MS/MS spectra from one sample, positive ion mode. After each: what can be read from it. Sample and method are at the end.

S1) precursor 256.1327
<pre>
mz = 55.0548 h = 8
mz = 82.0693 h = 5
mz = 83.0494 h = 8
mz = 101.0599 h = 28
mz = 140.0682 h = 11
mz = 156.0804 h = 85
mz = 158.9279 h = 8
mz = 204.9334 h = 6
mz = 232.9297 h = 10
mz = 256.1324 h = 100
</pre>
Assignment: C16H18NO2+; most likely C16H18NO2 as [M]+. No structure assigned. It comes off at 147 s.
Chance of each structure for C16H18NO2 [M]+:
- 18% O=C(O)CCCC[n+]1ccc(-c2ccccc2)cc1 (in silico)
- 3% O=C(O)CCCC[n+]1cccc(-c2ccccc2)c1 (in silico)
- 79% not listed
Annotated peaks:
- 256.1324: C16H18NO2+ (precursor)
- 156.0804: C11H10N+ loss of C5H8O2
- 101.0599: C5H9O2+ loss of C11H9N
- 83.0494: C5H7O+ loss of C11H11NO
- 55.0548: C4H7+

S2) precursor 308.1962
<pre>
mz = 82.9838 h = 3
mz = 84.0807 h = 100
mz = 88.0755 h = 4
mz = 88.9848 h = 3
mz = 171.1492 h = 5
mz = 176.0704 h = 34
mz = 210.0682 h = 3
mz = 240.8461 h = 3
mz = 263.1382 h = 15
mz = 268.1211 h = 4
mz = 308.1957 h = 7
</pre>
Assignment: Composition C16H26N3O3+; not identified further. It comes off at 125 s.
Annotated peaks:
- 308.1957: C16H26N3O3+ (precursor)
- 263.1382: C14H19N2O3+ loss of C2H7N
- 176.0704: C10H10NO2+ loss of C6H16N2O
- 171.1492: C9H19N2O+ loss of C7H7NO2
- 84.0807: C5H10N+

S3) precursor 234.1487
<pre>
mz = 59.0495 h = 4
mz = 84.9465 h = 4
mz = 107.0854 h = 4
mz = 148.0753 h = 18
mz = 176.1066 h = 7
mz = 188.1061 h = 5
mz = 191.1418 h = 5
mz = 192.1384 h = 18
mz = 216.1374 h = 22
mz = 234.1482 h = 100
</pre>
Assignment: Composition C14H20NO2+; not identified further. It comes off at 154 s.
Annotated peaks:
- 234.1482: C14H20NO2+ (precursor)
- 216.1374: C14H18NO+ loss of H2O
- 192.1384: C12H18NO+ loss of C2H2O
- 191.1418: C13H19O+ loss of HNCO
- 188.1061: C12H14NO+ loss of C2H6O
- 176.1066: C11H14NO+ loss of C3H6O
- 148.0753: C9H10NO+ loss of C5H10O
- 107.0854: C8H11+ loss of C6H9NO2
- 59.0495: C3H7O+ loss of C11H13NO

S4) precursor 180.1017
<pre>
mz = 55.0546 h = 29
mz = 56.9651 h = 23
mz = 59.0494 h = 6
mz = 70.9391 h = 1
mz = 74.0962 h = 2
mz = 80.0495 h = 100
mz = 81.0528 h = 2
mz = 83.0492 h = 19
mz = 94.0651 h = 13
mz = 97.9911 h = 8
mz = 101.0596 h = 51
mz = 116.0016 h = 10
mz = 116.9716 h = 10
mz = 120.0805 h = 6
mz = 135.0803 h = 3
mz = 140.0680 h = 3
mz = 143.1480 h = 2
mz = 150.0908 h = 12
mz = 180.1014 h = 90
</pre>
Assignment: Composition C10H14NO2+; not identified further. It comes off at 141 s.
Chance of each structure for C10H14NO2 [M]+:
- 29% carboxybutylpyridinium, O=C(O)CCCC[n+]1ccccc1
- 71% not listed
Annotated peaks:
- 180.1014: C10H14NO2+ (precursor)
- 150.0908: C9H12NO+ loss of CH2O
- 120.0805: C8H10N+ loss of C2H4O2
- 101.0596: C5H9O2+ loss of C5H5N
- 94.0651: C6H8N+ loss of C4H6O2
- 83.0492: C5H7O+ loss of C5H7NO
- 80.0495: C5H6N+ loss of C5H8O2
- 59.0494: C3H7O+ loss of C7H7NO
- 55.0546: C4H7+ loss of C6H7NO2

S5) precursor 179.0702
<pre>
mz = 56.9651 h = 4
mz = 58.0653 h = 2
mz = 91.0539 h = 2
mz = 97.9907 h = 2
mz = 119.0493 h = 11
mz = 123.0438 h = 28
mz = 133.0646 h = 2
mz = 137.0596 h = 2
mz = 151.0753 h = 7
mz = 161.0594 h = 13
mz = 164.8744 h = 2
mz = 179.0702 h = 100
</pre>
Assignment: C10H11O3+; most likely C10H10O3 as [M+H]+. No structure assigned. It comes off at 132 s.
Chance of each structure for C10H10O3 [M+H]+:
- 18% 5,6-dihydroxy-2-methyl-2,3-dihydroinden-1-one, CC1Cc2cc(O)c(O)cc2C1=O
- 4% 3-(3,4-dihydroxyphenyl)-2-methylprop-2-enal, CC(C=O)=Cc1ccc(O)c(O)c1
- 3% 6,7-dihydroxy-3,4-dihydro-2H-naphthalen-1-one, O=C1CCCc2cc(O)c(O)cc21
- 75% not listed
Annotated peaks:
- 179.0702: C10H11O3+ (precursor)
- 161.0594: C10H9O2+ loss of H2O
- 151.0753: C9H11O2+ loss of CO
- 137.0596: C8H9O2+ loss of C2H2O
- 133.0646: C9H9O+ loss of CH2O2
- 123.0438: C7H7O2+ loss of C3H4O
- 119.0493: C8H7O+ loss of C2H4O2
- 91.0539: C7H7+ loss of C3H4O3

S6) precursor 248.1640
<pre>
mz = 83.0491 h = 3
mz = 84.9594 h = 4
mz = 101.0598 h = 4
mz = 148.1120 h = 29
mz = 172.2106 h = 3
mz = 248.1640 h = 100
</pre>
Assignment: Composition C15H22NO2+; not identified further. It comes off at 146 s.
Annotated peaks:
- 248.1640: C15H22NO2+ (precursor)
- 148.1120: C10H14N+ loss of C5H8O2
- 101.0598: C5H9O2+ loss of C10H13N
- 83.0491: C5H7O+ loss of C10H15NO

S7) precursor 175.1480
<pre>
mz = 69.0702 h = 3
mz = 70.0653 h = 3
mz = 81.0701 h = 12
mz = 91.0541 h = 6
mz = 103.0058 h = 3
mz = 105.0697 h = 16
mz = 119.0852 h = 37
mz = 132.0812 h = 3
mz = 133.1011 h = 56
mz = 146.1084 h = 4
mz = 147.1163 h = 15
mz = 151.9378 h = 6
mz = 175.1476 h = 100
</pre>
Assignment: Composition C13H19+; not identified further. It comes off at 157 s.
Annotated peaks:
- 175.1476: C13H19+ (precursor)
- 147.1163: C11H15+ loss of C2H4
- 133.1011: C10H13+ loss of C3H6
- 119.0852: C9H11+ loss of C4H8
- 105.0697: C8H9+ loss of C5H10
- 91.0541: C7H7+ loss of C6H12
- 81.0701: C6H9+ loss of C7H10
- 69.0702: C5H9+ loss of C8H10

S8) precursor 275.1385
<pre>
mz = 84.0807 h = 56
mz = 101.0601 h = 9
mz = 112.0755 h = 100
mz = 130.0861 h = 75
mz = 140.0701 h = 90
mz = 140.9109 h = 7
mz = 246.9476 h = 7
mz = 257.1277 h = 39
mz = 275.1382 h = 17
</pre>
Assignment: C15H19N2O3+; most likely C15H18N2O3 as [M+H]+. No structure assigned. It comes off at 149 s.
Chance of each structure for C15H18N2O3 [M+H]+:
- 10% O=C(O)CCCCNCC(=O)c1c[nH]c2ccccc12 (in silico)
- 90% not listed
Annotated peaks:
- 275.1382: C15H19N2O3+ (precursor)
- 257.1277: C15H17N2O2+ loss of H2O
- 140.0701: C7H10NO2+ loss of C8H9NO
- 130.0861: C6H12NO2+ loss of C9H7NO
- 112.0755: C6H10NO+ loss of C9H9NO2
- 101.0601: C5H9O2+ loss of C10H10N2O
- 84.0807: C5H10N+ loss of C10H9NO3

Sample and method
Species: Rattus
Mass spectrometer: Q Exactive
Preparation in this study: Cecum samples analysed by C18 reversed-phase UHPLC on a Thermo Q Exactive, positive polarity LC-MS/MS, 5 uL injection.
Material: cecum
Method: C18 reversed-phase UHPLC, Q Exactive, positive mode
Data set: SEED - Rat Cecum
